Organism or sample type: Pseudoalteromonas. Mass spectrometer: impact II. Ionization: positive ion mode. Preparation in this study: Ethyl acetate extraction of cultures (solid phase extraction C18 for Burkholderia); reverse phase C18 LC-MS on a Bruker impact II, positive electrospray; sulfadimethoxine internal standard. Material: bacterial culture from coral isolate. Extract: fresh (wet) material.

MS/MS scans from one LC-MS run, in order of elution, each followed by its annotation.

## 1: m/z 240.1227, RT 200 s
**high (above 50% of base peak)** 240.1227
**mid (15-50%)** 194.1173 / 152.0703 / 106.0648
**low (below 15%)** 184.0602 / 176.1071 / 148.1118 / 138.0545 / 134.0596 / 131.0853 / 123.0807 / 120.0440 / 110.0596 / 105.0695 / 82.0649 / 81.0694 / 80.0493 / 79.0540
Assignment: Likely formula C12H17NO4 ([M+H]+, ion C12H18NO4+).
Possible structures for C12H17NO4 [M+H]+ (probability): CC1=C(C(=O)O)C(C(C)C)C(C(=O)O)=C(C)N1, p=15% | CCCC1C(C(=O)O)=C(C)NC(C)=C1C(=O)O, p=10% | something else, p=75%
Peaks: 240.1227 C12H18NO4+ precursor | 194.1173 C11H16NO2+ loss of CH2O2 | 184.0602 C8H10NO4+ loss of C4H8 | 176.1071 C11H14NO+ loss of CH2O2 + H2O | 152.0703 C8H10NO2+ loss of C4H8O2 | 148.1118 C10H14N+ loss of C2H4O4 | 138.0545 C7H8NO2+ loss of C5H10O2 | 134.0596 C8H8NO+ loss of C4H10O3 | 131.0853 C10H11+ loss of C2H7NO4 | 123.0807 C8H11O+ loss of C4H7NO3 | 120.0440 C7H6NO+ loss of C5H12O3 | 110.0596 C6H8NO+ loss of C6H10O3 | 106.0648 C7H8N+ loss of C5H10O4 | 105.0695 C8H9+ loss of C4H9NO4 | 82.0649 C5H8N+ loss of C7H10O4 | 81.0694 C6H9+ loss of C6H9NO4 | 80.0493 C5H6N+ loss of C7H12O4 | 79.0540 C6H7+ loss of C6H11NO4

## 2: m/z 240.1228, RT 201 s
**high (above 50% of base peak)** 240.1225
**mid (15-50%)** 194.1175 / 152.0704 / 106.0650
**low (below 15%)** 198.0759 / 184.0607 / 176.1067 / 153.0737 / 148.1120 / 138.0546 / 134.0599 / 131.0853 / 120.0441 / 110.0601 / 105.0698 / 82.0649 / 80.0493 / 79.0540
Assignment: Likely formula C12H17NO4 ([M+H]+, ion C12H18NO4+).
Possible structures for C12H17NO4 [M+H]+ (probability): CC1=C(C(=O)O)C(C(C)C)C(C(=O)O)=C(C)N1, p=15% | CCCC1C(C(=O)O)=C(C)NC(C)=C1C(=O)O, p=10% | something else, p=75%
Peaks: 240.1225 C12H18NO4+ precursor | 198.0759 C9H12NO4+ loss of C3H6 | 194.1175 C11H16NO2+ loss of CH2O2 | 184.0607 C8H10NO4+ loss of C4H8 | 176.1067 C11H14NO+ loss of CH2O2 + H2O | 152.0704 C8H10NO2+ loss of C4H8O2 | 148.1120 C10H14N+ loss of C2H4O4 | 138.0546 C7H8NO2+ loss of C5H10O2 | 134.0599 C8H8NO+ loss of C4H10O3 | 131.0853 C10H11+ loss of C2H7NO4 | 120.0441 C7H6NO+ loss of C5H12O3 | 110.0601 C6H8NO+ loss of C6H10O3 | 106.0650 C7H8N+ loss of C5H10O4 | 105.0698 C8H9+ loss of C4H9NO4 | 82.0649 C5H8N+ loss of C7H10O4 | 80.0493 C5H6N+ loss of C7H12O4 | 79.0540 C6H7+ loss of C6H11NO4

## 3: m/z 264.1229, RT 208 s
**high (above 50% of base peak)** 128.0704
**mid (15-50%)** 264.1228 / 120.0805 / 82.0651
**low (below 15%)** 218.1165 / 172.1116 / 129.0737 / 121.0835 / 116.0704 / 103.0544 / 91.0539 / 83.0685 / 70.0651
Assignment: Likely formula C14H17NO4 ([M+H]+, ion C14H18NO4+). Likely class: Carboxylic acids and derivatives.
Possible structures for C14H17NO4 [M+H]+ (probability): O=C(O)C(CN1CCCC1C(=O)O)c1ccccc1 (in silico), p=9% | O=C(O)C1CCCN1C(Cc1ccccc1)C(=O)O, p=4% | something else, p=87%
Peaks: 264.1228 C14H18NO4+ precursor | 218.1165 C13H16NO2+ loss of CH2O2 | 172.1116 C12H14N+ loss of C2H4O4 | 128.0704 C6H10NO2+ loss of C8H8O2 | 120.0805 C8H10N+ loss of C6H8O4 | 116.0704 C5H10NO2+ loss of C9H8O2 | 82.0651 C5H8N+ loss of C9H10O4 | 70.0651 C4H8N+ loss of C10H10O4

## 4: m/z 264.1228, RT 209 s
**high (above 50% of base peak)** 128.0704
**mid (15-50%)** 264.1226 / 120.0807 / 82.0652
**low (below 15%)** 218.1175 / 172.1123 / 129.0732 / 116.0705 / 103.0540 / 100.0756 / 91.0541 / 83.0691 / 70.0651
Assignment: Likely formula C14H17NO4 ([M+H]+, ion C14H18NO4+). Likely class: Carboxylic acids and derivatives.
Possible structures for C14H17NO4 [M+H]+ (probability): O=C(O)C(CN1CCCC1C(=O)O)c1ccccc1 (in silico), p=9% | O=C(O)C1CCCN1C(Cc1ccccc1)C(=O)O, p=4% | something else, p=87%
Peaks: 264.1226 C14H18NO4+ precursor | 172.1123 C12H14N+ loss of C2H4O4 | 128.0704 C6H10NO2+ loss of C8H8O2 | 120.0807 C8H10N+ loss of C6H8O4 | 116.0705 C5H10NO2+ loss of C9H8O2 | 91.0541 C7H7+ loss of C7H11NO4 | 82.0652 C5H8N+ loss of C9H10O4 | 70.0651 C4H8N+ loss of C10H10O4

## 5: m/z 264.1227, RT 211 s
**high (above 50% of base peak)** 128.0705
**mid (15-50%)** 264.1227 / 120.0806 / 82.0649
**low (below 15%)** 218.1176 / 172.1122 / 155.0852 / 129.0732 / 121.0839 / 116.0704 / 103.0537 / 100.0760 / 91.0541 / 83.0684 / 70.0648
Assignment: Likely formula C14H17NO4 ([M+H]+, ion C14H18NO4+). Likely class: Carboxylic acids and derivatives.
Possible structures for C14H17NO4 [M+H]+ (probability): O=C(O)C(CN1CCCC1C(=O)O)c1ccccc1 (in silico), p=9% | O=C(O)C1CCCN1C(Cc1ccccc1)C(=O)O, p=4% | something else, p=87%
Peaks: 264.1227 C14H18NO4+ precursor | 218.1176 C13H16NO2+ loss of CH2O2 | 172.1122 C12H14N+ loss of C2H4O4 | 128.0705 C6H10NO2+ loss of C8H8O2 | 120.0806 C8H10N+ loss of C6H8O4 | 116.0704 C5H10NO2+ loss of C9H8O2 | 82.0649 C5H8N+ loss of C9H10O4 | 70.0648 C4H8N+ loss of C10H10O4

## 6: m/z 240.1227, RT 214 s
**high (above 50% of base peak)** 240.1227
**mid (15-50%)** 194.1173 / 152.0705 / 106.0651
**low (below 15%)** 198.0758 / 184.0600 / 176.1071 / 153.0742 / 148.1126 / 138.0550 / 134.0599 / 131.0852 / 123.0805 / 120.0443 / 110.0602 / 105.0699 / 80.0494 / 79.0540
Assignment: Likely formula C12H17NO4 ([M+H]+, ion C12H18NO4+).
Possible structures for C12H17NO4 [M+H]+ (probability): CC1=C(C(=O)O)C(C(C)C)C(C(=O)O)=C(C)N1, p=15% | CCCC1C(C(=O)O)=C(C)NC(C)=C1C(=O)O, p=10% | something else, p=75%
Peaks: 240.1227 C12H18NO4+ precursor | 198.0758 C9H12NO4+ loss of C3H6 | 194.1173 C11H16NO2+ loss of CH2O2 | 184.0600 C8H10NO4+ loss of C4H8 | 176.1071 C11H14NO+ loss of CH2O2 + H2O | 152.0705 C8H10NO2+ loss of C4H8O2 | 148.1126 C10H14N+ loss of C2H4O4 | 138.0550 C7H8NO2+ loss of C5H10O2 | 134.0599 C8H8NO+ loss of C4H10O3 | 131.0852 C10H11+ loss of C2H7NO4 | 123.0805 C8H11O+ loss of C4H7NO3 | 120.0443 C7H6NO+ loss of C5H12O3 | 110.0602 C6H8NO+ loss of C6H10O3 | 106.0651 C7H8N+ loss of C5H10O4 | 105.0699 C8H9+ loss of C4H9NO4 | 80.0494 C5H6N+ loss of C7H12O4 | 79.0540 C6H7+ loss of C6H11NO4

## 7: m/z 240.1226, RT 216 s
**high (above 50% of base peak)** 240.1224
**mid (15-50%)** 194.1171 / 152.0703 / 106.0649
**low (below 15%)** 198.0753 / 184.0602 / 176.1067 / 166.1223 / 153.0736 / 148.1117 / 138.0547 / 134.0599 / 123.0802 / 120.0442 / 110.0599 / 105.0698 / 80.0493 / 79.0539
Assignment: The ion is C12H18NO4+.
Peaks: 240.1224 C12H18NO4+ precursor | 198.0753 C9H12NO4+ loss of C3H6 | 194.1171 C11H16NO2+ loss of CH2O2 | 184.0602 C8H10NO4+ loss of C4H8 | 176.1067 C11H14NO+ loss of CH2O2 + H2O | 166.1223 C10H16NO+ loss of C2H2O3 | 152.0703 C8H10NO2+ loss of C4H8O2 | 148.1117 C10H14N+ loss of C2H4O4 | 138.0547 C7H8NO2+ loss of C5H10O2 | 134.0599 C8H8NO+ loss of C4H10O3 | 123.0802 C8H11O+ loss of C4H7NO3 | 120.0442 C7H6NO+ loss of C5H12O3 | 110.0599 C6H8NO+ loss of C6H10O3 | 106.0649 C7H8N+ loss of C5H10O4 | 105.0698 C8H9+ loss of C4H9NO4 | 80.0493 C5H6N+ loss of C7H12O4 | 79.0539 C6H7+ loss of C6H11NO4

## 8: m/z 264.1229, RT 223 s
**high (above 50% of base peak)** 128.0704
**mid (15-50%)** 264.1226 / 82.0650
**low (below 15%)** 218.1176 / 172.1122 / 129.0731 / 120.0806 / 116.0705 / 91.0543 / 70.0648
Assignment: Likely formula C14H17NO4 ([M+H]+, ion C14H18NO4+). Likely class: Carboxylic acids and derivatives.
Possible structures for C14H17NO4 [M+H]+ (probability): O=C(O)C(CN1CCCC1C(=O)O)c1ccccc1 (in silico), p=9% | O=C(O)C1CCCN1C(Cc1ccccc1)C(=O)O, p=4% | something else, p=87%
Peaks: 264.1226 C14H18NO4+ precursor | 218.1176 C13H16NO2+ loss of CH2O2 | 172.1122 C12H14N+ loss of C2H4O4 | 128.0704 C6H10NO2+ loss of C8H8O2 | 120.0806 C8H10N+ loss of C6H8O4 | 116.0705 C5H10NO2+ loss of C9H8O2 | 82.0650 C5H8N+ loss of C9H10O4 | 70.0648 C4H8N+ loss of C10H10O4

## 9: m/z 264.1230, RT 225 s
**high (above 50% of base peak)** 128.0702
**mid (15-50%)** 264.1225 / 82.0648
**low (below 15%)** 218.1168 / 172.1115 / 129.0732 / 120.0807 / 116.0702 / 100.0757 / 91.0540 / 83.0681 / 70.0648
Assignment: Likely formula C14H17NO4 ([M+H]+, ion C14H18NO4+). Likely class: Carboxylic acids and derivatives.
Possible structures for C14H17NO4 [M+H]+ (probability): O=C(O)C(CN1CCCC1C(=O)O)c1ccccc1 (in silico), p=9% | O=C(O)C1CCCN1C(Cc1ccccc1)C(=O)O, p=4% | something else, p=87%
Peaks: 264.1225 C14H18NO4+ precursor | 218.1168 C13H16NO2+ loss of CH2O2 | 172.1115 C12H14N+ loss of C2H4O4 | 128.0702 C6H10NO2+ loss of C8H8O2 | 120.0807 C8H10N+ loss of C6H8O4 | 116.0702 C5H10NO2+ loss of C9H8O2 | 82.0648 C5H8N+ loss of C9H10O4 | 70.0648 C4H8N+ loss of C10H10O4

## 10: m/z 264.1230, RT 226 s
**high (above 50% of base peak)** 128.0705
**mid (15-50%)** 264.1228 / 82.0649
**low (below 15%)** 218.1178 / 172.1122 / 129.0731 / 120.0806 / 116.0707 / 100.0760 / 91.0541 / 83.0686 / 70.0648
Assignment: Likely formula C14H17NO4 ([M+H]+, ion C14H18NO4+). Likely class: Carboxylic acids and derivatives.
Possible structures for C14H17NO4 [M+H]+ (probability): O=C(O)C(CN1CCCC1C(=O)O)c1ccccc1 (in silico), p=9% | O=C(O)C1CCCN1C(Cc1ccccc1)C(=O)O, p=4% | something else, p=87%
Peaks: 264.1228 C14H18NO4+ precursor | 218.1178 C13H16NO2+ loss of CH2O2 | 172.1122 C12H14N+ loss of C2H4O4 | 128.0705 C6H10NO2+ loss of C8H8O2 | 120.0806 C8H10N+ loss of C6H8O4 | 116.0707 C5H10NO2+ loss of C9H8O2 | 82.0649 C5H8N+ loss of C9H10O4 | 70.0648 C4H8N+ loss of C10H10O4

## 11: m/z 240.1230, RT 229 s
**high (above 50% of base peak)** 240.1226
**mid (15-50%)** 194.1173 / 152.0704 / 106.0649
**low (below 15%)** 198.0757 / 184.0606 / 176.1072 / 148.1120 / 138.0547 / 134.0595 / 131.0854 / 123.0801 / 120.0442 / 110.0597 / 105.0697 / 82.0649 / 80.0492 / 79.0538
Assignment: The ion is C12H18NO4+.
Peaks: 240.1226 C12H18NO4+ precursor | 198.0757 C9H12NO4+ loss of C3H6 | 194.1173 C11H16NO2+ loss of CH2O2 | 184.0606 C8H10NO4+ loss of C4H8 | 176.1072 C11H14NO+ loss of CH2O2 + H2O | 152.0704 C8H10NO2+ loss of C4H8O2 | 148.1120 C10H14N+ loss of C2H4O4 | 138.0547 C7H8NO2+ loss of C5H10O2 | 134.0595 C8H8NO+ loss of C4H10O3 | 131.0854 C10H11+ loss of C2H7NO4 | 123.0801 C8H11O+ loss of C4H7NO3 | 120.0442 C7H6NO+ loss of C5H12O3 | 110.0597 C6H8NO+ loss of C6H10O3 | 106.0649 C7H8N+ loss of C5H10O4 | 105.0697 C8H9+ loss of C4H9NO4 | 82.0649 C5H8N+ loss of C7H10O4 | 80.0492 C5H6N+ loss of C7H12O4 | 79.0538 C6H7+ loss of C6H11NO4

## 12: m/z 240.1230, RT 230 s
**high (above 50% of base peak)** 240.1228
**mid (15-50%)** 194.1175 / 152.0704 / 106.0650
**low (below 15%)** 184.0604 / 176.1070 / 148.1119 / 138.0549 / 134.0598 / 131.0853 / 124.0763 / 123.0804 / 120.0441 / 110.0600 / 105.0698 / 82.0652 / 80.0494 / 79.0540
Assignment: Likely formula C12H17NO4 ([M+H]+, ion C12H18NO4+).
Possible structures for C12H17NO4 [M+H]+ (probability): CC1=C(C(=O)O)C(C(C)C)C(C(=O)O)=C(C)N1, p=15% | CCCC1C(C(=O)O)=C(C)NC(C)=C1C(=O)O, p=10% | something else, p=75%
Peaks: 240.1228 C12H18NO4+ precursor | 194.1175 C11H16NO2+ loss of CH2O2 | 184.0604 C8H10NO4+ loss of C4H8 | 176.1070 C11H14NO+ loss of CH2O2 + H2O | 152.0704 C8H10NO2+ loss of C4H8O2 | 148.1119 C10H14N+ loss of C2H4O4 | 138.0549 C7H8NO2+ loss of C5H10O2 | 134.0598 C8H8NO+ loss of C4H10O3 | 131.0853 C10H11+ loss of C2H7NO4 | 124.0763 C7H10NO+ loss of C5H8O3 | 123.0804 C8H11O+ loss of C4H7NO3 | 120.0441 C7H6NO+ loss of C5H12O3 | 110.0600 C6H8NO+ loss of C6H10O3 | 106.0650 C7H8N+ loss of C5H10O4 | 105.0698 C8H9+ loss of C4H9NO4 | 82.0652 C5H8N+ loss of C7H10O4 | 80.0494 C5H6N+ loss of C7H12O4 | 79.0540 C6H7+ loss of C6H11NO4

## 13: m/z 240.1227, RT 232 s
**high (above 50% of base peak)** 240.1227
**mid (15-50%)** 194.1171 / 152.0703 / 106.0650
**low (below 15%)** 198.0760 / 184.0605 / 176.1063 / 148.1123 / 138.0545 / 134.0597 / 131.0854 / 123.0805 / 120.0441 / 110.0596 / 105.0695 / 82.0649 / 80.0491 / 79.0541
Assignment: Likely formula C12H17NO4 ([M+H]+, ion C12H18NO4+).
Possible structures for C12H17NO4 [M+H]+ (probability): CC1=C(C(=O)O)C(C(C)C)C(C(=O)O)=C(C)N1, p=15% | CCCC1C(C(=O)O)=C(C)NC(C)=C1C(=O)O, p=10% | something else, p=75%
Peaks: 240.1227 C12H18NO4+ precursor | 198.0760 C9H12NO4+ loss of C3H6 | 194.1171 C11H16NO2+ loss of CH2O2 | 184.0605 C8H10NO4+ loss of C4H8 | 176.1063 C11H14NO+ loss of CH2O2 + H2O | 152.0703 C8H10NO2+ loss of C4H8O2 | 148.1123 C10H14N+ loss of C2H4O4 | 138.0545 C7H8NO2+ loss of C5H10O2 | 134.0597 C8H8NO+ loss of C4H10O3 | 131.0854 C10H11+ loss of C2H7NO4 | 123.0805 C8H11O+ loss of C4H7NO3 | 120.0441 C7H6NO+ loss of C5H12O3 | 110.0596 C6H8NO+ loss of C6H10O3 | 106.0650 C7H8N+ loss of C5H10O4 | 105.0695 C8H9+ loss of C4H9NO4 | 82.0649 C5H8N+ loss of C7H10O4 | 80.0491 C5H6N+ loss of C7H12O4 | 79.0541 C6H7+ loss of C6H11NO4

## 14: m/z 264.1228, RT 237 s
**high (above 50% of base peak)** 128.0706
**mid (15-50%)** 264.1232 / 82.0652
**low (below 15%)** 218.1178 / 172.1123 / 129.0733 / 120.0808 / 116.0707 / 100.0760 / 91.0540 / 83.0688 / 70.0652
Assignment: Likely formula C14H17NO4 ([M+H]+, ion C14H18NO4+). Likely class: Carboxylic acids and derivatives.
Possible structures for C14H17NO4 [M+H]+ (probability): O=C(O)C(CN1CCCC1C(=O)O)c1ccccc1 (in silico), p=9% | O=C(O)C1CCCN1C(Cc1ccccc1)C(=O)O, p=4% | something else, p=87%
Peaks: 264.1232 C14H18NO4+ precursor | 218.1178 C13H16NO2+ loss of CH2O2 | 172.1123 C12H14N+ loss of C2H4O4 | 128.0706 C6H10NO2+ loss of C8H8O2 | 120.0808 C8H10N+ loss of C6H8O4 | 116.0707 C5H10NO2+ loss of C9H8O2 | 82.0652 C5H8N+ loss of C9H10O4 | 70.0652 C4H8N+ loss of C10H10O4

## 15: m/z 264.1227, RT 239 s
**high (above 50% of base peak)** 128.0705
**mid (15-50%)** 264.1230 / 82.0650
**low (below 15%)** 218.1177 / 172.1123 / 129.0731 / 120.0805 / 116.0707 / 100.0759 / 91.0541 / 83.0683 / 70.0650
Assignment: Likely formula C14H17NO4 ([M+H]+, ion C14H18NO4+). Likely class: Carboxylic acids and derivatives.
Possible structures for C14H17NO4 [M+H]+ (probability): O=C(O)C(CN1CCCC1C(=O)O)c1ccccc1 (in silico), p=9% | O=C(O)C1CCCN1C(Cc1ccccc1)C(=O)O, p=4% | something else, p=87%
Peaks: 264.1230 C14H18NO4+ precursor | 218.1177 C13H16NO2+ loss of CH2O2 | 172.1123 C12H14N+ loss of C2H4O4 | 128.0705 C6H10NO2+ loss of C8H8O2 | 120.0805 C8H10N+ loss of C6H8O4 | 82.0650 C5H8N+ loss of C9H10O4 | 70.0650 C4H8N+ loss of C10H10O4

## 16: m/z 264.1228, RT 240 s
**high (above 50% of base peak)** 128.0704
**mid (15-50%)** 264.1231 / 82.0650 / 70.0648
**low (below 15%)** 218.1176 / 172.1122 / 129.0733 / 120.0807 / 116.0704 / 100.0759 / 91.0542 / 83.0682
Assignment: Likely formula C14H17NO4 ([M+H]+, ion C14H18NO4+). Likely class: Carboxylic acids and derivatives.
Possible structures for C14H17NO4 [M+H]+ (probability): O=C(O)C(CN1CCCC1C(=O)O)c1ccccc1 (in silico), p=9% | O=C(O)C1CCCN1C(Cc1ccccc1)C(=O)O, p=4% | something else, p=87%
Peaks: 264.1231 C14H18NO4+ precursor | 172.1122 C12H14N+ loss of C2H4O4 | 128.0704 C6H10NO2+ loss of C8H8O2 | 120.0807 C8H10N+ loss of C6H8O4 | 116.0704 C5H10NO2+ loss of C9H8O2 | 82.0650 C5H8N+ loss of C9H10O4 | 70.0648 C4H8N+ loss of C10H10O4

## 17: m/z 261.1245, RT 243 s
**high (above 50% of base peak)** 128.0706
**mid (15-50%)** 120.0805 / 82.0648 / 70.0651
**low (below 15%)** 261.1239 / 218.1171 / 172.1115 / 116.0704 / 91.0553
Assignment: The ion is C14H17N2O3+.
Peaks: 261.1239 C14H17N2O3+ precursor | 172.1115 C12H14N+ loss of C2H3NO3 | 128.0706 C6H10NO2+ loss of C8H7NO | 120.0805 C8H10N+ loss of C6H7NO3 | 116.0704 C5H10NO2+ loss of C9H7NO | 82.0648 C5H8N+ loss of C9H9NO3 | 70.0651 C4H8N+ loss of C10H9NO3

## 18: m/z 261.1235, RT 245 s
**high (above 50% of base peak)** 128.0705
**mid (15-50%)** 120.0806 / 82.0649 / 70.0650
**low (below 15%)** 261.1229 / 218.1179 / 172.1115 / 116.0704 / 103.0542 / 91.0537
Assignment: The ion is C14H17N2O3+.
Peaks: 261.1229 C14H17N2O3+ precursor | 172.1115 C12H14N+ loss of C2H3NO3 | 128.0705 C6H10NO2+ loss of C8H7NO | 120.0806 C8H10N+ loss of C6H7NO3 | 116.0704 C5H10NO2+ loss of C9H7NO | 82.0649 C5H8N+ loss of C9H9NO3 | 70.0650 C4H8N+ loss of C10H9NO3

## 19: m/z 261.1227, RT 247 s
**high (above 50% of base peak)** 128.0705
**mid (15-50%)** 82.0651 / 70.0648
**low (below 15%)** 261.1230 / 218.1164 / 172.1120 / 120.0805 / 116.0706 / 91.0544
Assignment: The ion is C14H17N2O3+.
Peaks: 261.1230 C14H17N2O3+ precursor | 172.1120 C12H14N+ loss of C2H3NO3 | 128.0705 C6H10NO2+ loss of C8H7NO | 120.0805 C8H10N+ loss of C6H7NO3 | 116.0706 C5H10NO2+ loss of C9H7NO | 82.0651 C5H8N+ loss of C9H9NO3 | 70.0648 C4H8N+ loss of C10H9NO3

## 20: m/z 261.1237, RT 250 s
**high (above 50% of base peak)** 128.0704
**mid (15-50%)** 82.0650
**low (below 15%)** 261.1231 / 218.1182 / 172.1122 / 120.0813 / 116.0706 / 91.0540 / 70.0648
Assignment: The ion is C14H17N2O3+.
Peaks: 261.1231 C14H17N2O3+ precursor | 172.1122 C12H14N+ loss of C2H3NO3 | 128.0704 C6H10NO2+ loss of C8H7NO | 120.0813 C8H10N+ loss of C6H7NO3 | 116.0706 C5H10NO2+ loss of C9H7NO | 82.0650 C5H8N+ loss of C9H9NO3 | 70.0648 C4H8N+ loss of C10H9NO3

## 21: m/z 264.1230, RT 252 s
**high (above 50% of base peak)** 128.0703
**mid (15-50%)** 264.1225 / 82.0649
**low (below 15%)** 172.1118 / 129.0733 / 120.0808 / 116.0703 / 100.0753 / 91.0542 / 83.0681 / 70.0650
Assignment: Likely formula C14H17NO4 ([M+H]+, ion C14H18NO4+). Likely class: Carboxylic acids and derivatives.
Possible structures for C14H17NO4 [M+H]+ (probability): O=C(O)C(CN1CCCC1C(=O)O)c1ccccc1 (in silico), p=9% | O=C(O)C1CCCN1C(Cc1ccccc1)C(=O)O, p=4% | something else, p=87%
Peaks: 264.1225 C14H18NO4+ precursor | 172.1118 C12H14N+ loss of C2H4O4 | 128.0703 C6H10NO2+ loss of C8H8O2 | 120.0808 C8H10N+ loss of C6H8O4 | 82.0649 C5H8N+ loss of C9H10O4 | 70.0650 C4H8N+ loss of C10H10O4

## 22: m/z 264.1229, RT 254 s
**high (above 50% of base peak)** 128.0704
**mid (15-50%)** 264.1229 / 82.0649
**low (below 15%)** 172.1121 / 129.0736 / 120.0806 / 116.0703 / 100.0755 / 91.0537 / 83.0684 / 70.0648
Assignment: Likely formula C14H17NO4 ([M+H]+, ion C14H18NO4+). Likely class: Carboxylic acids and derivatives.
Possible structures for C14H17NO4 [M+H]+ (probability): O=C(O)C(CN1CCCC1C(=O)O)c1ccccc1 (in silico), p=9% | O=C(O)C1CCCN1C(Cc1ccccc1)C(=O)O, p=4% | something else, p=87%
Peaks: 264.1229 C14H18NO4+ precursor | 172.1121 C12H14N+ loss of C2H4O4 | 128.0704 C6H10NO2+ loss of C8H8O2 | 120.0806 C8H10N+ loss of C6H8O4 | 116.0703 C5H10NO2+ loss of C9H8O2 | 82.0649 C5H8N+ loss of C9H10O4 | 70.0648 C4H8N+ loss of C10H10O4

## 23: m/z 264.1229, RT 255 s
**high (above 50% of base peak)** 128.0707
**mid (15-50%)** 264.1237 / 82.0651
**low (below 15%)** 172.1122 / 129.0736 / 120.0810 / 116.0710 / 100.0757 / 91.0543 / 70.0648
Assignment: Likely formula C14H17NO4 ([M+H]+, ion C14H18NO4+). Likely class: Carboxylic acids and derivatives.
Possible structures for C14H17NO4 [M+H]+ (probability): O=C(O)C(CN1CCCC1C(=O)O)c1ccccc1 (in silico), p=9% | O=C(O)C1CCCN1C(Cc1ccccc1)C(=O)O, p=4% | something else, p=87%
Peaks: 264.1237 C14H18NO4+ precursor | 172.1122 C12H14N+ loss of C2H4O4 | 128.0707 C6H10NO2+ loss of C8H8O2 | 120.0810 C8H10N+ loss of C6H8O4 | 116.0710 C5H10NO2+ loss of C9H8O2 | 82.0651 C5H8N+ loss of C9H10O4 | 70.0648 C4H8N+ loss of C10H10O4

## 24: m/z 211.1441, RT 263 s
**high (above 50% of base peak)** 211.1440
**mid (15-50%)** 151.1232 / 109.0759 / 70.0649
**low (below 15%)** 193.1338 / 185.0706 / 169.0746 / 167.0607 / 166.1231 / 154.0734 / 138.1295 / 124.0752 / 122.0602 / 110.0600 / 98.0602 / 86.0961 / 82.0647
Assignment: Likely formula C11H18N2O2 ([M+H]+, ion C11H19N2O2+). Likely class: Carboxylic acids and derivatives.
Possible structures for C11H18N2O2 [M+H]+ (probability): Cyclo(proline-leucine), CC(C)CC1NC(=O)C2CCCN2C1=O, p=44% | something else, p=56%
Peaks: 211.1440 C11H19N2O2+ precursor | 193.1338 C11H17N2O+ loss of H2O | 166.1231 C10H16NO+ loss of CH3NO | 154.0734 C7H10N2O2+• | 151.1232 C9H15N2+ loss of C2H4O2 | 124.0752 C7H10NO+ loss of C4H9NO | 122.0602 C7H8NO+ loss of C4H11NO | 110.0600 C6H8NO+ loss of C5H11NO | 109.0759 C6H9N2+ loss of C5H10O2 | 98.0602 C5H8NO+ loss of C6H11NO | 86.0961 C5H12N+ loss of C6H7NO2 | 82.0647 C5H8N+ loss of C6H11NO2 | 70.0649 C4H8N+ loss of C7H11NO2

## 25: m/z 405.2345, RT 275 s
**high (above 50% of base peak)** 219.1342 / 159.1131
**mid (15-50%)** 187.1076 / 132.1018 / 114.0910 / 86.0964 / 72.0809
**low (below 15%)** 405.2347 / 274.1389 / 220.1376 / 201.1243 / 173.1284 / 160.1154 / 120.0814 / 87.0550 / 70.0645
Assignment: Likely formula C17H32N4O7 ([M+H]+, ion C17H33N4O7+). Likely class: Polypeptides.
Possible structures for C17H32N4O7 [M+H]+ (probability): CC(C)CC(NC(=O)C(CO)NC(=O)C(NC(=O)C(N)CO)C(C)C)C(=O)O (in silico), p=16% | CCC(C)C(NC(=O)C(CO)NC(=O)C(NC(=O)C(N)CO)C(C)C)C(=O)O (in silico), p=6% | something else, p=78%
Peaks: 405.2347 C17H33N4O7+ precursor | 274.1389 C11H20N3O5+ loss of C6H13NO2 | 219.1342 C9H19N2O4+ loss of C8H14N2O3 | 201.1243 C9H17N2O3+ | 187.1076 C8H15N2O3+ | 173.1284 C8H17N2O2+ | 159.1131 C7H15N2O2+ | 132.1018 C6H14NO2+ | 120.0814 C8H10N+ | 114.0910 C6H12NO+ | 87.0550 C3H7N2O+ | 86.0964 C5H12N+ | 72.0809 C4H10N+ | 70.0645 C4H8N+

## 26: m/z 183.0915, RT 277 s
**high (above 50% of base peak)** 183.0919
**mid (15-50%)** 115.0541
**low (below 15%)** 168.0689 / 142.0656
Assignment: [M+H]+ of C12H10N2: Harman, Cc1nccc2c1[nH]c1ccccc12. Likely class: Harmala alkaloids.
Possible structures for C12H10N2 [M+H]+ (probability): Harman, Cc1nccc2c1[nH]c1ccccc12, p=92% | something else, p=8%
Peaks: 183.0919 C12H11N2+ precursor | 168.0689 C11H8N2+• | 142.0656 C10H8N+ loss of C2H3N | 115.0541 C9H7+ loss of C3H4N2

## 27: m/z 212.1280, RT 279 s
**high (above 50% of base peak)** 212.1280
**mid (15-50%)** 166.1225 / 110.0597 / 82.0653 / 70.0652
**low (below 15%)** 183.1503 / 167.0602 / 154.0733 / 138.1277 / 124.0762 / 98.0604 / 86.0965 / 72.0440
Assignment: Likely formula C11H17NO3 ([M+H]+, ion C11H18NO3+).
Possible structures for C11H17NO3 [M+H]+ (probability): 4-methyl-2-(pent-4-ynoylamino)pentanoic acid, C#CCCC(=O)NC(CC(C)C)C(=O)O, p=18% | 3-methyl-2-(pent-4-ynoylamino)pentanoic acid, C#CCCC(=O)NC(C(=O)O)C(C)CC, p=5% | something else, p=77%
Peaks: 212.1280 C11H18NO3+ precursor | 166.1225 C10H16NO+ loss of CH2O2 | 138.1277 C9H16N+ loss of C2H2O3 | 124.0762 C7H10NO+ loss of C4H8O2 | 110.0597 C6H8NO+ loss of C5H10O2 | 98.0604 C5H8NO+ loss of C6H10O2 | 86.0965 C5H12N+ loss of C6H6O3 | 82.0653 C5H8N+ loss of C6H10O3 | 72.0440 C3H6NO+ loss of C8H12O2 | 70.0652 C4H8N+ loss of C7H10O3

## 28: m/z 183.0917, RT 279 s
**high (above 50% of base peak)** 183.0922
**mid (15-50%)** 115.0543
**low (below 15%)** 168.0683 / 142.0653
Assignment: The ion is C12H11N2+. Likely class: Harmala alkaloids.
Peaks: 183.0922 C12H11N2+ precursor | 168.0683 C11H8N2+• | 142.0653 C10H8N+ loss of C2H3N | 115.0543 C9H7+ loss of C3H4N2

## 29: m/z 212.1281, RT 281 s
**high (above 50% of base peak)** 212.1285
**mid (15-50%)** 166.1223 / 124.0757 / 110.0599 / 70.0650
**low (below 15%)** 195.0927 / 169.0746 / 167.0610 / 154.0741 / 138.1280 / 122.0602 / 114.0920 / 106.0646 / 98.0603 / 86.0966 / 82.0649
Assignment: The ion is C11H18NO3+.
Possible structures for C11H17NO3 [M+H]+ (probability): 4-methyl-2-(pent-4-ynoylamino)pentanoic acid, C#CCCC(=O)NC(CC(C)C)C(=O)O, p=18% | 3-methyl-2-(pent-4-ynoylamino)pentanoic acid, C#CCCC(=O)NC(C(=O)O)C(C)CC, p=5% | something else, p=77%
Peaks: 212.1285 C11H18NO3+ precursor | 166.1223 C10H16NO+ loss of CH2O2 | 138.1280 C9H16N+ loss of C2H2O3 | 124.0757 C7H10NO+ loss of C4H8O2 | 122.0602 C7H8NO+ loss of C4H10O2 | 114.0920 C6H12NO+ loss of C5H6O2 | 110.0599 C6H8NO+ loss of C5H10O2 | 106.0646 C7H8N+ loss of C4H10O3 | 98.0603 C5H8NO+ loss of C6H10O2 | 86.0966 C5H12N+ loss of C6H6O3 | 82.0649 C5H8N+ loss of C6H10O3 | 70.0650 C4H8N+ loss of C7H10O3
